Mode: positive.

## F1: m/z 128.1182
59.061|1661 C2H7N2+ (C4H7N lost);60.045|764;70.065|4971 C4H8N+ (C2H6N2 lost);72.081|419 C4H10N+ (C2H4N2 lost);83.060|545 C4H7N2+ (C2H7N lost);84.081|698 C5H10N+ (CH4N2 lost)
85.076|3040 C4H9N2+ (C2H5N lost);111.092|10000 C6H11N2+ (NH3 lost);112.095|824;128.118|1323 C6H14N3+ (precursor)
Call: Ion formula C6H14N3+; adduct and structure open. (p = 1.00). Retention 354 s.
Ranked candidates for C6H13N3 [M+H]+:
2-(2-methyl-4,5-dihydroimidazol-1-yl)ethanamine, CC1=NCCN1CCN 0.10
not listed 0.90

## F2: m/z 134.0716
66.034|433 C4H4N+ (C3H4N2 lost);68.050|466 C4H6N+ (C3H2N2 lost);84.032|857;93.045|9780 C5H5N2+ (C2H3N lost);94.052|7441 C5H6N2+•;95.060|1450 C5H7N2+ (C2HN lost)
96.068|477;107.060|827 C6H7N2+ (HCN lost);108.068|814;109.076|623;132.056|454;134.071|10000 C7H8N3+ (precursor)
Call: Ion formula C7H8N3+; adduct and structure open. (p = 1.00). Retention 353 s.

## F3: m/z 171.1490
56.050|991 C3H6N+;59.061|2400 C2H7N2+;70.065|1223 C4H8N+;72.045|6177 C3H6NO+ (C6H13N lost);72.081|1085 C4H10N+ (C5H9NO lost);83.060|1194 C4H7N2+ (C5H12O lost)
83.086|1387 C6H11+ (C3H8N2O lost);85.076|1895 C4H9N2+ (C5H10O lost);89.071|9429 C3H9N2O+ (C6H10 lost);91.029|2367;97.076|914 C5H9N2+ (C4H10O lost);98.071|1693
111.092|2661 C6H11N2+ (C3H8O lost);112.088|1084;113.107|3308 C6H13N2+ (C3H6O lost);124.087|1675;126.104|2098;132.056|3645
146.071|1552;150.066|947;154.134|2534;171.149|10000 C9H19N2O+ (precursor)
Call: Likely formula C9H18N2O ([M+H]+, ion C9H19N2O+). (p = 0.95). Retention 356 s.

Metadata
Species: Mus musculus
Mass spectrometer: Q-Exactive
Preparation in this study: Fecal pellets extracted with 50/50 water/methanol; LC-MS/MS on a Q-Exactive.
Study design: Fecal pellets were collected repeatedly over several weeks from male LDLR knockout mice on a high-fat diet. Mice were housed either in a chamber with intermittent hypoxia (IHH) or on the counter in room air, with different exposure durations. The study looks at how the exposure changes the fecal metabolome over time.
Medium: high-fat diet
Latitude and longitude as deposited: 32.84 N, 117.26 W
Genotype: LDLR knockout
Extract: 50/50 water/methanol
Dose: 8 weeks
Treatment: intermittent hypoxia (IHH)
Cage: 1
Setting: In chamber
Material: feces
Time: collection 11
Title: Mouse Fecal Metabolites
Accession: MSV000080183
